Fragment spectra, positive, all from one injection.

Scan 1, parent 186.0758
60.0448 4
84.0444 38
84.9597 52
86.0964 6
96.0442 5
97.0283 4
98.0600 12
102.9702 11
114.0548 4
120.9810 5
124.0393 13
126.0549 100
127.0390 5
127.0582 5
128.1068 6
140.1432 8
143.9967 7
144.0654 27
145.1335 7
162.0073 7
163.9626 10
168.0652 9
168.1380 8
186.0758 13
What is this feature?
Ion formula C8H12NO4+; adduct and structure open. Confidence 1.00. RT 2.0 min.
Chance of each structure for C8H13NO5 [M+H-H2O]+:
- CC(=O)NC1C2OCC(O2)C(O)C1O (0.16)
- other (0.84)
Peaks:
- 60.0448 C2H6NO+
- 84.0444 C4H6NO+
- 86.0964 C5H12N+ (loss of C3O4)
- 96.0442 C5H6NO+ (loss of C3H6O3)
- 97.0283 C5H5O2+ (loss of C3H7NO2)
- 98.0600 C5H8NO+ (loss of C3H4O3)
- 114.0548 C5H8NO2+ (loss of C3H4O2)
- 124.0393 C6H6NO2+ (loss of C2H6O2)
- 126.0549 C6H8NO2+ (loss of C2H4O2)
- 127.0390 C6H7O3+ (loss of C2H5NO)
- 144.0654 C6H10NO3+ (loss of C2H2O)
- 168.0652 C8H10NO3+ (loss of H2O)
- 186.0758 C8H12NO4+ (precursor)

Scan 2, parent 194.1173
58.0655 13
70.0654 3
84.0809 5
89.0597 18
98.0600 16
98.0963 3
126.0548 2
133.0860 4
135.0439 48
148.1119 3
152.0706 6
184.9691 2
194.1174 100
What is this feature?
Ion formula C11H16NO2+; adduct and structure open. Confidence 0.99. RT 2.0 min.
Chance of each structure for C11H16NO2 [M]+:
- C[N+](C)(C)CC(=O)c1ccc(O)cc1 (in silico) (0.06)
- (4-carboxyphenyl)methyl-trimethylazanium, C[N+](C)(C)Cc1ccc(C(=O)O)cc1 (0.04)
- other (0.90)
Peaks:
- 58.0655 C3H8N+
- 70.0654 C4H8N+
- 84.0809 C5H10N+
- 98.0600 C5H8NO+ (loss of C6H8O)
- 98.0963 C6H12N+ (loss of C5H4O2)
- 126.0548 C6H8NO2+ (loss of C5H8)
- 135.0439 C8H7O2+ (loss of C3H9N)
- 148.1119 C10H14N+ (loss of CH2O2)
- 152.0706 C8H10NO2+ (loss of C3H6)
- 194.1174 C11H16NO2+ (precursor)

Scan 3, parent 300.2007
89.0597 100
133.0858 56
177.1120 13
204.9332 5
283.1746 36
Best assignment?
C12H26O7, seen as [M+NH4]+; assigned to Hexaethylene glycol, OCCOCCOCCOCCOCCOCCO. Class: Organooxygen compounds. Confidence 0.94. RT 2.1 min.
Chance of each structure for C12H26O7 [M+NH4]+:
- Hexaethylene glycol, OCCOCCOCCOCCOCCOCCO (0.94)
- other (0.06)
Peaks:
- 89.0597 C4H9O2+ (piece *CCOCCO)
- 133.0858 C6H13O3+ (piece *CCOCCOCCO)
- 283.1746 C12H27O7+ (loss of NH3)

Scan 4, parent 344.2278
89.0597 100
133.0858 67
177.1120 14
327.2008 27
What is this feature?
C14H30O8, seen as [M+NH4]+; assigned to heptaethylene glycol, OCCOCCOCCOCCOCCOCCOCCO. Class: Organooxygen compounds. Confidence 0.96. RT 2.1 min.
Chance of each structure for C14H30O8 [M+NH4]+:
- heptaethylene glycol, OCCOCCOCCOCCOCCOCCOCCO (0.96)
- other (0.04)
Peaks:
- 89.0597 C4H9O2+ (piece *CCOCCO)
- 133.0858 C6H13O3+ (piece *CCOCCOCCO)
- 177.1120 C8H17O4+ (piece *CCOCCOCCOCCO)
- 327.2008 C14H31O8+ (loss of NH3)

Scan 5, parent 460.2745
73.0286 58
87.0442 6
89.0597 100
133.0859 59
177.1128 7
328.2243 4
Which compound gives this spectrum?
Ion C19H42NO11+, likely [M+NH4]+ of C19H38O11; structure open. Class: Carboxylic acids and derivatives. Confidence 0.95. RT 2.1 min.
Chance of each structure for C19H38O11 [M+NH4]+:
- O=COCCOCCOCCOCCOCCOCCOCCOCCOCCO (in silico) (0.21)
- other (0.79)
Peaks:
- 73.0286 C3H5O2+
- 87.0442 C4H7O2+
- 89.0597 C4H9O2+
- 133.0859 C6H13O3+
- 177.1128 C8H17O4+

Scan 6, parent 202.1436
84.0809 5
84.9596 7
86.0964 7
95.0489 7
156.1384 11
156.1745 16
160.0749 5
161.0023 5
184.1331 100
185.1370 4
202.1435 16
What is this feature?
Tentative composition C10H20NO3+. Confidence 0.88. RT 2.1 min.
Peaks:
- 84.0809 C5H10N+
- 86.0964 C5H12N+
- 95.0489 C6H7O+
- 156.1384 C9H18NO+ (loss of CH2O2)
- 184.1331 C10H18NO2+ (loss of H2O)
- 202.1435 C10H20NO3+ (precursor)

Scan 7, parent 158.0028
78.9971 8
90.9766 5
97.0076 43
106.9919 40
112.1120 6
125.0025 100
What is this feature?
No annotation. RT 2.2 min.

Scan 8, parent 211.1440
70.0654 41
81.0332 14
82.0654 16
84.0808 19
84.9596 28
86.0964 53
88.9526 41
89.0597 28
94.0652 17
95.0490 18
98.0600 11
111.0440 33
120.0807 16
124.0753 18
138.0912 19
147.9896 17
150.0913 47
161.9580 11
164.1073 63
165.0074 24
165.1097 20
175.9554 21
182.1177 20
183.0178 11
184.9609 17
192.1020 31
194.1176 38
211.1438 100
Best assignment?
Ion C11H19N2O2+, likely [M+NH4]+ of C11H15NO2; structure open. Confidence 0.94. RT 2.2 min.
Peaks:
- 70.0654 C4H8N+
- 81.0332 C5H5O+
- 82.0654 C5H8N+
- 84.0808 C5H10N+
- 86.0964 C5H12N+
- 94.0652 C6H8N+
- 95.0490 C6H7O+
- 98.0600 C5H8NO+
- 111.0440 C6H7O2+
- 120.0807 C8H10N+ (loss of C3H9NO2)
- 124.0753 C7H10NO+ (loss of C4H9NO)
- 138.0912 C8H12NO+ (loss of C3H7NO)
- 150.0913 C9H12NO+ (loss of C2H7NO)
- 164.1073 C10H14NO+ (loss of CH5NO)
- 182.1177 C10H16NO2+ (loss of CH3N)
- 194.1176 C11H16NO2+ (loss of NH3)
- 211.1438 C11H19N2O2+ (precursor)

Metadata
Acquired on: Q Exactive
Study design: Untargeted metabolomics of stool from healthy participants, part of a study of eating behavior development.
Method: C18 RP-UHPLC, Q Exactive, positive mode
Run type: blank
Dataset: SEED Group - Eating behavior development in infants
